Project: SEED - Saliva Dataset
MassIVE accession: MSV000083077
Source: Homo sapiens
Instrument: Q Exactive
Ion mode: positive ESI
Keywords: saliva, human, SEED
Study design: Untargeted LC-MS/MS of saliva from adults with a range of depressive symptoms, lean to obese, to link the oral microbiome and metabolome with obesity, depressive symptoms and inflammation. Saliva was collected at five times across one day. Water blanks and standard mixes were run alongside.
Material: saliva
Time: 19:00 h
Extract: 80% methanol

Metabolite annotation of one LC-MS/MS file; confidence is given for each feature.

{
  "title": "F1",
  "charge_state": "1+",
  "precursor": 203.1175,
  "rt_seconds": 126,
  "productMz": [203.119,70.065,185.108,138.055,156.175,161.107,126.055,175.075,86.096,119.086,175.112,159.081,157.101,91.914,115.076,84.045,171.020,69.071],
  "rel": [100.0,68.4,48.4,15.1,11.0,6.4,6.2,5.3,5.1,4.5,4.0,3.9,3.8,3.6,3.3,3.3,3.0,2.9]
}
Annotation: The ion is C12H15N2O+.
Peak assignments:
  203.119 C12H15N2O+ (precursor)
  185.108 C12H13N2+
  161.107 C10H13N2+
  119.086 C9H11+
  84.045 C4H6NO+
  70.065 C4H8N+
  69.071 C5H9+

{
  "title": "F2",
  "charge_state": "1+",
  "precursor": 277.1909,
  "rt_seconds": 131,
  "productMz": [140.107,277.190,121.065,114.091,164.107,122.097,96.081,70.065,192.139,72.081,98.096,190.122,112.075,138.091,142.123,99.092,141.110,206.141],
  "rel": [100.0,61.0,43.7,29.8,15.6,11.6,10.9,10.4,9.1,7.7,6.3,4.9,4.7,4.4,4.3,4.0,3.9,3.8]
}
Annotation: Likely formula C16H24N2O2 ([M+H]+, ion C16H25N2O2+).
Peak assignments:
  277.190 C16H25N2O2+ (precursor)
  192.139 C12H18NO+
  190.122 C12H16NO+
  164.107 C10H14NO+
  142.123 C8H16NO+
  140.107 C8H14NO+
  138.091 C8H12NO+
  122.097 C8H12N+
  121.065 C8H9O+
  114.091 C6H12NO+
  112.075 C6H10NO+
  98.096 C6H12N+
  96.081 C6H10N+
  72.081 C4H10N+
  70.065 C4H8N+

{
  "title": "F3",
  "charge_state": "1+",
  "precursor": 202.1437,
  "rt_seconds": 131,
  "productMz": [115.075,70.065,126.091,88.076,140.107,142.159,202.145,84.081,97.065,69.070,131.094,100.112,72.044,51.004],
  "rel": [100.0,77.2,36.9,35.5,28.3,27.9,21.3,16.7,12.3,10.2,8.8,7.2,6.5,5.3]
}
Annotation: Likely formula C10H19NO3 ([M+H]+, ion C10H20NO3+).
Peak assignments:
  202.145 C10H20NO3+ (precursor)
  140.107 C8H14NO+
  126.091 C7H12NO+
  115.075 C6H11O2+
  100.112 C6H14N+
  97.065 C6H9O+
  88.076 C4H10NO+
  84.081 C5H10N+
  72.044 C3H6NO+
  70.065 C4H8N+
  69.070 C5H9+

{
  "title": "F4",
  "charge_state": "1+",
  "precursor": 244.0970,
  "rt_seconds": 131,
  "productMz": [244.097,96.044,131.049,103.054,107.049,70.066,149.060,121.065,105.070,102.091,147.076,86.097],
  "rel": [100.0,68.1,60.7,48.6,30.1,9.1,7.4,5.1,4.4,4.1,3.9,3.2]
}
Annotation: The ion is C14H14NO3+. Likely class: Phenylpropanoic acids.
Possible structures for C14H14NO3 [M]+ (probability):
  0.30 2-(3-hydroxypyridin-1-ium-1-yl)-3-phenylpropanoate, O=C(O)C(Cc1ccccc1)[n+]1cccc(O)c1
  0.70 something else
Peak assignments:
  244.097 C14H14NO3+ (precursor)
  149.060 C9H9O2+
  131.049 C9H7O+
  121.065 C8H9O+
  107.049 C7H7O+
  105.070 C8H9+
  103.054 C8H7+
  96.044 C5H6NO+
  70.066 C4H8N+

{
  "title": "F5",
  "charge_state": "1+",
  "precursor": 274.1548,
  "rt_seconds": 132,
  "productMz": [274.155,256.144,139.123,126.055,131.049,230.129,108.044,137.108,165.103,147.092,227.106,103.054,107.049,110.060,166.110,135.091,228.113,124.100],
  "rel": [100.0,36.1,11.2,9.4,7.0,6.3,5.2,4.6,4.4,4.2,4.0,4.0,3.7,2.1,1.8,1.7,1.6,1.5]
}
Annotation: Likely formula C15H19N3O2 ([M+H]+, ion C15H20N3O2+).
Peak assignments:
  274.155 C15H20N3O2+ (precursor)
  256.144 C15H18N3O+
  230.129 C13H16N3O+
  228.113 C13H14N3O+
  165.103 C9H13N2O+
  147.092 C9H11N2+
  139.123 C8H15N2+
  137.108 C8H13N2+
  135.091 C8H11N2+
  131.049 C9H7O+
  126.055 C6H8NO2+
  110.060 C6H8NO+
  108.044 C6H6NO+
  107.049 C7H7O+
  103.054 C8H7+

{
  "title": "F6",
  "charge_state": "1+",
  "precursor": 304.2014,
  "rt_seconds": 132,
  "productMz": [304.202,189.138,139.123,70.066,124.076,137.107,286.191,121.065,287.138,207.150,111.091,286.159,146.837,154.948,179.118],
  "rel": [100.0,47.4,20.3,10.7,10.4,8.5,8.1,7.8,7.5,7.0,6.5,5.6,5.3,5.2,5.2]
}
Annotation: Likely formula C17H25N3O2 ([M+H]+, ion C17H26N3O2+).
Peak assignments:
  304.202 C17H26N3O2+ (precursor)
  286.191 C17H24N3O+
  189.138 C12H17N2+
  179.118 C10H15N2O+
  139.123 C8H15N2+
  137.107 C8H13N2+
  124.076 C7H10NO+
  121.065 C8H9O+
  111.091 C6H11N2+
  70.066 C4H8N+

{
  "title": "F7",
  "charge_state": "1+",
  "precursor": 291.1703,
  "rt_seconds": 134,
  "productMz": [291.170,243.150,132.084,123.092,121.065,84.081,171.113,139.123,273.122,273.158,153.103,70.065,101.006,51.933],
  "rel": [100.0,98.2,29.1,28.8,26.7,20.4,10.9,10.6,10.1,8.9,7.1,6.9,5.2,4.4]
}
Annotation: The ion is C16H23N2O3+.
Peak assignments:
  291.170 C16H23N2O3+ (precursor)
  243.150 C15H19N2O+
  171.113 C8H15N2O2+
  153.103 C8H13N2O+
  139.123 C8H15N2+
  123.092 C7H11N2+
  121.065 C8H9O+
  84.081 C5H10N+
  70.065 C4H8N+

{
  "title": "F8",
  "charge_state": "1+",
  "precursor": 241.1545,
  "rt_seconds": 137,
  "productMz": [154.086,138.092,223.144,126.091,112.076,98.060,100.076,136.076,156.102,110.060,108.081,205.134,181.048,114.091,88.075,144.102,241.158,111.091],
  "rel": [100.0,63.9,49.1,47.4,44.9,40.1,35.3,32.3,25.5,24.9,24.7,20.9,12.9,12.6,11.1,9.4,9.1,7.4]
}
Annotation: Likely formula C12H20N2O3 ([M+H]+, ion C12H21N2O3+).
Peak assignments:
  223.144 C12H19N2O2+
  205.134 C12H17N2O+
  156.102 C8H14NO2+
  154.086 C8H12NO2+
  144.102 C7H14NO2+
  138.092 C8H12NO+
  136.076 C8H10NO+
  126.091 C7H12NO+
  114.091 C6H12NO+
  112.076 C6H10NO+
  111.091 C6H11N2+
  110.060 C6H8NO+
  108.081 C7H10N+
  100.076 C5H10NO+
  98.060 C5H8NO+
  88.075 C4H10NO+

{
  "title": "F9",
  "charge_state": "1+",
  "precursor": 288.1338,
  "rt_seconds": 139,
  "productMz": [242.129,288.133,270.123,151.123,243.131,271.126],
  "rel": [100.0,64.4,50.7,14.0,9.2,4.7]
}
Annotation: The ion is C15H18N3O3+.
Peak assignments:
  288.133 C15H18N3O3+ (precursor)
  270.123 C15H16N3O2+
  242.129 C14H16N3O+
  151.123 C9H15N2+

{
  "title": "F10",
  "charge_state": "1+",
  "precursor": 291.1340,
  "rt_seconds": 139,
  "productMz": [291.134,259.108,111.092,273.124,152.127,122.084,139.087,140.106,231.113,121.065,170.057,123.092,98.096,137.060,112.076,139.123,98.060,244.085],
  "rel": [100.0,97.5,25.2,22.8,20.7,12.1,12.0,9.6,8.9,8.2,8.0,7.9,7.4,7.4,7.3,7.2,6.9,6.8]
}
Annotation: Likely formula C15H18N2O4 ([M+H]+, ion C15H19N2O4+).
Peak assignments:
  291.134 C15H19N2O4+ (precursor)
  273.124 C15H17N2O3+
  259.108 C14H15N2O3+
  231.113 C13H15N2O2+
  140.106 C8H14NO+
  139.123 C8H15N2+
  139.087 C7H11N2O+
  137.060 C8H9O2+
  123.092 C7H11N2+
  122.084 C7H10N2+•
  121.065 C8H9O+
  112.076 C6H10NO+
  111.092 C6H11N2+
  98.096 C6H12N+
  98.060 C5H8NO+

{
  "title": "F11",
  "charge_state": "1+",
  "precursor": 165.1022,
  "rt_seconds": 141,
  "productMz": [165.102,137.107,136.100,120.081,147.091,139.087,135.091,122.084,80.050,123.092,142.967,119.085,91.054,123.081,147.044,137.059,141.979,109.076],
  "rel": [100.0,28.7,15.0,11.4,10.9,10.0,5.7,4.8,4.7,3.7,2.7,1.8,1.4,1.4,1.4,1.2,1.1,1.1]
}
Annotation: Likely formula C9H12N2O ([M+H]+, ion C9H13N2O+).
Peak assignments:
  165.102 C9H13N2O+ (precursor)
  147.091 C9H11N2+
  139.087 C7H11N2O+
  137.107 C8H13N2+
  136.100 C8H12N2+•
  135.091 C8H11N2+
  123.092 C7H11N2+
  123.081 C8H11O+
  122.084 C7H10N2+•
  120.081 C8H10N+
  91.054 C7H7+
  80.050 C5H6N+

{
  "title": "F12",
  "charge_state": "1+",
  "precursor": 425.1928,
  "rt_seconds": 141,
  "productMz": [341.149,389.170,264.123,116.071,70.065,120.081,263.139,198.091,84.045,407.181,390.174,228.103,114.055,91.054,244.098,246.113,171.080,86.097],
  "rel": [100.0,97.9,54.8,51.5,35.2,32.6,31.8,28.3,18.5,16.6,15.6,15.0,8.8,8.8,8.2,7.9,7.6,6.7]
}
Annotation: Likely formula C20H28N2O8 ([M+H]+, ion C20H29N2O8+). Likely class: Carboxylic acids and derivatives.
Possible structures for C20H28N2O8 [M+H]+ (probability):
  0.13 O=C(CNC(Cc1ccccc1)C(=O)N1CCCC1C(=O)O)C(O)C(O)C(O)CO (in silico)
  0.04 O=C(O)C1CCCN1C(=O)C(Cc1ccccc1)NCC1(O)OC(CO)C(O)C1O (in silico)
  0.83 something else
Peak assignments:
  407.181 C20H27N2O7+
  389.170 C20H25N2O6+
  341.149 C19H21N2O4+
  264.123 C14H18NO4+
  263.139 C14H19N2O3+
  246.113 C14H16NO3+
  244.098 C14H14NO3+
  228.103 C14H14NO2+
  198.091 C13H12NO+
  171.080 C12H11O+
  120.081 C8H10N+
  116.071 C5H10NO2+
  114.055 C5H8NO2+
  91.054 C7H7+
  86.097 C5H12N+
  84.045 C4H6NO+
  70.065 C4H8N+

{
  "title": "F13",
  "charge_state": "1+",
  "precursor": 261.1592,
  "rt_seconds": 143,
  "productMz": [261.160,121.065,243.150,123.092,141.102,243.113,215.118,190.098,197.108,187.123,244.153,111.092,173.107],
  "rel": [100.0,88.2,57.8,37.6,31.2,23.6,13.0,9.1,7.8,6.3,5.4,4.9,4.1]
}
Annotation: The ion is C15H21N2O2+.
Peak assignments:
  261.160 C15H21N2O2+ (precursor)
  243.150 C15H19N2O+
  215.118 C13H15N2O+
  197.108 C13H13N2+
  187.123 C12H15N2+
  173.107 C11H13N2+
  141.102 C7H13N2O+
  123.092 C7H11N2+
  121.065 C8H9O+
  111.092 C6H11N2+

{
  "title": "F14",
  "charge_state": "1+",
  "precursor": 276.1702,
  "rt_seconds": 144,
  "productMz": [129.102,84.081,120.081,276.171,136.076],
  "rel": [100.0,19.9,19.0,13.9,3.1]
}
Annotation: Ion formula probably C15H22N3O2+. Likely class: Carboxylic acids and derivatives.
Possible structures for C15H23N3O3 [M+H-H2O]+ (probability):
  0.07 phenylalanyllysine, NCCCCC(NC(=O)C(N)Cc1ccccc1)C(=O)O
  0.05 Lysylphenylalanine, NCCCCC(N)C(=O)NC(Cc1ccccc1)C(=O)O
  0.88 something else
Peak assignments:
  276.171 C15H22N3O2+ (precursor)
  129.102 C6H13N2O+
  120.081 C8H10N+
  84.081 C5H10N+

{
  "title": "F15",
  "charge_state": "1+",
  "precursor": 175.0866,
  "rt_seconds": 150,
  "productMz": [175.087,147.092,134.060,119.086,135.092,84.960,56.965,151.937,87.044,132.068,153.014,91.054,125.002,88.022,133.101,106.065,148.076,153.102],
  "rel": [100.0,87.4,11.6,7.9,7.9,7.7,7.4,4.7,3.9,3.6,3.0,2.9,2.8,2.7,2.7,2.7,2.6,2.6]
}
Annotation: Likely formula C10H10N2O ([M+H]+, ion C10H11N2O+).
Peak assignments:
  175.087 C10H11N2O+ (precursor)
  147.092 C9H11N2+
  134.060 C8H8NO+
  119.086 C9H11+

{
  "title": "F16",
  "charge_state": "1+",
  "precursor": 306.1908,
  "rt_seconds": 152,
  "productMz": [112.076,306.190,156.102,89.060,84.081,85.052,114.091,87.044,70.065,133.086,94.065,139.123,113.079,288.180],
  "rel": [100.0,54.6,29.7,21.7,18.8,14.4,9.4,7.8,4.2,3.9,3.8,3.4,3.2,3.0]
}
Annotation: Likely formula C14H27NO6 ([M+H]+, ion C14H28NO6+).
Peak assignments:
  306.190 C14H28NO6+ (precursor)
  156.102 C8H14NO2+
  114.091 C6H12NO+
  112.076 C6H10NO+
  89.060 C4H9O2+
  87.044 C4H7O2+
  84.081 C5H10N+
  70.065 C4H8N+

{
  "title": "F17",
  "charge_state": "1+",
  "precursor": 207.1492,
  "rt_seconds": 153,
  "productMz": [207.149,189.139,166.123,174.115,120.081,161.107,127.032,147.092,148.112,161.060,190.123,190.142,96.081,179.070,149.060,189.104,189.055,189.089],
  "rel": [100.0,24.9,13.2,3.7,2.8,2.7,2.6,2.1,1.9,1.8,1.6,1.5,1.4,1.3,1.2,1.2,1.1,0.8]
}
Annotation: The ion is C12H19N2O+.
Peak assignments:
  207.149 C12H19N2O+ (precursor)
  190.123 C12H16NO+
  189.139 C12H17N2+
  174.115 C11H14N2+•
  166.123 C10H16NO+
  161.107 C10H13N2+
  148.112 C10H14N+
  147.092 C9H11N2+
  120.081 C8H10N+
  96.081 C6H10N+

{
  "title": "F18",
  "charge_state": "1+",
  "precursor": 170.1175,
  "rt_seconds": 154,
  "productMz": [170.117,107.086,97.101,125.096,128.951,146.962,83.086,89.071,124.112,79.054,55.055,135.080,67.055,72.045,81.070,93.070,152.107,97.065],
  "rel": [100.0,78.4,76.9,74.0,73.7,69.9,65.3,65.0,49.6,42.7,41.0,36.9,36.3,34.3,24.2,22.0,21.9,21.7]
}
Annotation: The ion is C9H16NO2+.
Peak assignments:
  170.117 C9H16NO2+ (precursor)
  152.107 C9H14NO+
  135.080 C9H11O+
  125.096 C8H13O+
  124.112 C8H14N+
  107.086 C8H11+
  97.101 C7H13+
  97.065 C6H9O+
  93.070 C7H9+
  83.086 C6H11+
  81.070 C6H9+
  79.054 C6H7+
  72.045 C3H6NO+
  67.055 C5H7+
  55.055 C4H7+

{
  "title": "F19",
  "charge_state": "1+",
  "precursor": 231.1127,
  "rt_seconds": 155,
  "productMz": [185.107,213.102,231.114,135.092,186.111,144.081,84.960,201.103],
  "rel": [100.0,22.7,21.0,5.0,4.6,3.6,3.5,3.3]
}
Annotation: The ion is C13H15N2O2+.
Peak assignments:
  231.114 C13H15N2O2+ (precursor)
  213.102 C13H13N2O+
  185.107 C12H13N2+
  135.092 C8H11N2+

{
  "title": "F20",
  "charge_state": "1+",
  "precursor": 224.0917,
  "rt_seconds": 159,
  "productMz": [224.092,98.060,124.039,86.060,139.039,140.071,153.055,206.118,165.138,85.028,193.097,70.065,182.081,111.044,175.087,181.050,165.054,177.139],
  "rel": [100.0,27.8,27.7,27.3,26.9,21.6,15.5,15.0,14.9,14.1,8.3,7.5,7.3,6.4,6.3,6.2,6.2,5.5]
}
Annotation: Likely formula C11H13NO4 ([M+H]+, ion C11H14NO4+).
Possible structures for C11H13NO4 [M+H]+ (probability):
  0.19 Cc1cc(O)c(CN2CCCC2=O)c(=O)o1
  0.15 CC1=CC(=O)C(C(=O)C=CN(C)C)C(=O)O1
  0.66 something else
Peak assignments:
  224.092 C11H14NO4+ (precursor)
  182.081 C9H12NO3+
  181.050 C9H9O4+
  165.054 C9H9O3+
  153.055 C8H9O3+
  140.071 C7H10NO2+
  139.039 C7H7O3+
  124.039 C6H6NO2+
  111.044 C6H7O2+
  98.060 C5H8NO+
  86.060 C4H8NO+
  85.028 C4H5O2+
  70.065 C4H8N+

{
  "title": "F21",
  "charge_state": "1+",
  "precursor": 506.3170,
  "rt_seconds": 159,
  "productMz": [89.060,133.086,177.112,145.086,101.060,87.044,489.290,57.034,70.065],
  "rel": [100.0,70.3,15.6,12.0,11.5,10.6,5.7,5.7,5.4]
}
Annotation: Likely formula C21H44O12 ([M+NH4]+, ion C21H48NO12+).
Possible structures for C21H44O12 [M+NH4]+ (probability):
  0.06 OCCOCCOCCOCCOCCOCC(O)COCCOCCOCCOCCO (in silico)
  0.06 OCCOCCOCCOCCOCCOCCOCC(O)COCCOCCOCCO (in silico)
  0.88 something else
Peak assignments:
  489.290 C21H45O12+
  177.112 C8H17O4+
  145.086 C7H13O3+
  133.086 C6H13O3+
  101.060 C5H9O2+
  89.060 C4H9O2+
  87.044 C4H7O2+
  57.034 C3H5O+

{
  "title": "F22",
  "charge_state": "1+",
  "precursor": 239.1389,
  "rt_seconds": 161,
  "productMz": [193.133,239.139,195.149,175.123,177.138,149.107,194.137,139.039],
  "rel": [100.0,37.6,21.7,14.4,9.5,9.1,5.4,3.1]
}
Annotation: Likely formula C12H18N2O3 ([M+H]+, ion C12H19N2O3+).
Peak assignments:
  239.139 C12H19N2O3+ (precursor)
  195.149 C11H19N2O+
  193.133 C11H17N2O+
  177.138 C11H17N2+
  175.123 C11H15N2+
  149.107 C9H13N2+

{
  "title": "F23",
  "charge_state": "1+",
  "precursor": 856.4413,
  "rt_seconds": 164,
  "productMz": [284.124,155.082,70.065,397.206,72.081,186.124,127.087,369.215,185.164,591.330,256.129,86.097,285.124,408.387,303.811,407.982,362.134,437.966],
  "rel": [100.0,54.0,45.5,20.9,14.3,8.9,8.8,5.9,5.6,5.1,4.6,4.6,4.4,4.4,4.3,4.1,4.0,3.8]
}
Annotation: Likely formula C37H61N9O14 ([M+H]+, ion C37H62N9O14+).
Peak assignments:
  285.124 C16H17N2O3+
  284.124 C12H18N3O5+
  256.129 C11H18N3O4+
  186.124 C8H16N3O2+
  155.082 C7H11N2O2+
  127.087 C6H11N2O+
  86.097 C5H12N+
  72.081 C4H10N+
  70.065 C4H8N+

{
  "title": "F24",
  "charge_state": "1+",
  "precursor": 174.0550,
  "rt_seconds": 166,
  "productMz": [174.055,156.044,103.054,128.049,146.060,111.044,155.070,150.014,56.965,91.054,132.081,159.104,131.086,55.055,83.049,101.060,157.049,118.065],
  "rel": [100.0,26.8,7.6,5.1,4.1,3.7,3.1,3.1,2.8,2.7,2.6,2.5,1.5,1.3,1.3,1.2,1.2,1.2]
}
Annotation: The ion is C10H8NO2+.
Peak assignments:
  174.055 C10H8NO2+ (precursor)
  156.044 C10H6NO+
  146.060 C9H8NO+
  128.049 C9H6N+
  118.065 C8H8N+
  103.054 C8H7+
  91.054 C7H7+

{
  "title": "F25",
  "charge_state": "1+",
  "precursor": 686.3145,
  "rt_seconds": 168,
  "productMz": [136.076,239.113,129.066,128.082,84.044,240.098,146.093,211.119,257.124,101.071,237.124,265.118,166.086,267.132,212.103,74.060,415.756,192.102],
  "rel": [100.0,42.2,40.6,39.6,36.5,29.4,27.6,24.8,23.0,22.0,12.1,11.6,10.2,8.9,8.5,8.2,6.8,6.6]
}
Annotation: Likely formula C32H43N7O10 ([M+H]+, ion C32H44N7O10+). Likely class: Polypeptides.
Possible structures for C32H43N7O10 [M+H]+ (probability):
  0.21 CC(O)C(NC(=O)C(Cc1ccc(O)cc1)NC(=O)C(CCC(N)=O)NC(=O)C(N)CCC(N)=O)C(=O)NC(Cc1ccccc1)C(=O)O (in silico)
  0.79 something else
Peak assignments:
  265.118 C13H17N2O4+
  240.098 C10H14N3O4+
  237.124 C12H17N2O3+
  212.103 C9H14N3O3+
  211.119 C9H15N4O2+
  192.102 C11H14NO2+
  166.086 C9H12NO2+
  146.093 C5H12N3O2+
  136.076 C8H10NO+
  129.066 C5H9N2O2+
  128.082 C5H10N3O+
  101.071 C4H9N2O+
  84.044 C4H6NO+
  74.060 C3H8NO+

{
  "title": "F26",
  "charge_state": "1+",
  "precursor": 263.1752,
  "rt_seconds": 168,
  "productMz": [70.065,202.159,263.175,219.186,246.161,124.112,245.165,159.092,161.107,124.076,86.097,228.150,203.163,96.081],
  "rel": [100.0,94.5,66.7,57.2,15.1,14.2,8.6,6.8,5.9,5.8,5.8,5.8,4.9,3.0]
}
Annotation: The ion is C15H23N2O2+.
Peak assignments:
  263.175 C15H23N2O2+ (precursor)
  245.165 C15H21N2O+
  219.186 C14H23N2+
  202.159 C14H20N+
  161.107 C10H13N2+
  159.092 C10H11N2+
  124.112 C8H14N+
  124.076 C7H10NO+
  86.097 C5H12N+
  70.065 C4H8N+

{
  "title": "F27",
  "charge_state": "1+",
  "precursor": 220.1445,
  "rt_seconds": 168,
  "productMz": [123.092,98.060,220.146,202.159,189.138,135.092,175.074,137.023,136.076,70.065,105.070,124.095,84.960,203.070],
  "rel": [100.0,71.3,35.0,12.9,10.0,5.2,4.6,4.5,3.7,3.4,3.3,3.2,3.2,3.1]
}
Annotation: Likely formula C12H17N3O ([M+H]+, ion C12H18N3O+).
Peak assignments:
  220.146 C12H18N3O+ (precursor)
  135.092 C8H11N2+
  123.092 C7H11N2+
  98.060 C5H8NO+

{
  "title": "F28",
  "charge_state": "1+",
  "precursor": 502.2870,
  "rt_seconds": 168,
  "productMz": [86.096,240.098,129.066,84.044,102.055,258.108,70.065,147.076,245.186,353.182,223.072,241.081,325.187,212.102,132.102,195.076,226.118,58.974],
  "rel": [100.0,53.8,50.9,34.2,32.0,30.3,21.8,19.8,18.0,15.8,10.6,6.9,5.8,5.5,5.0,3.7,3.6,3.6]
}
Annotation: Likely formula C22H39N5O8 ([M+H]+, ion C22H40N5O8+).
Peak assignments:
  353.182 C16H25N4O5+
  325.187 C15H25N4O4+
  258.108 C10H16N3O5+
  245.186 C12H25N2O3+
  241.081 C10H13N2O5+
  240.098 C10H14N3O4+
  223.072 C10H11N2O4+
  212.102 C9H14N3O3+
  147.076 C5H11N2O3+
  132.102 C6H14NO2+
  129.066 C5H9N2O2+
  102.055 C4H8NO2+
  86.096 C5H12N+
  84.044 C4H6NO+
  70.065 C4H8N+

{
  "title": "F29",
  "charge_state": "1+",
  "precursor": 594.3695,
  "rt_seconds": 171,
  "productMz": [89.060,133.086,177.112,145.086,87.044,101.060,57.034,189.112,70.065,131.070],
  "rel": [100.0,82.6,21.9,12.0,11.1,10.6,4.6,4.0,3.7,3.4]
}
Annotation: Likely formula C25H52O14 ([M+NH4]+, ion C25H56NO14+). Likely class: Glycerolipids.
Possible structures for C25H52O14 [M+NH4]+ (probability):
  0.07 OCCOCCOCCOCCOCCOCCOCC(O)COCCOCCOCCOCCOCCO (in silico)
  0.05 OCCOCCOCCOCCOCCOCCOCCOCCOCCOCCOCCOCC(O)CO (in silico)
  0.04 COC(O)COCCOCCOCCOCCOCCOCCOCCOCCOCCOCCOCCO
  0.03 OCCOCCOCCOCCOCCOCCOCCOCC(O)COCCOCCOCCOCCO (in silico)
  0.81 something else
Peak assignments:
  189.112 C9H17O4+
  177.112 C8H17O4+
  145.086 C7H13O3+
  133.086 C6H13O3+
  101.060 C5H9O2+
  89.060 C4H9O2+
  87.044 C4H7O2+
  57.034 C3H5O+
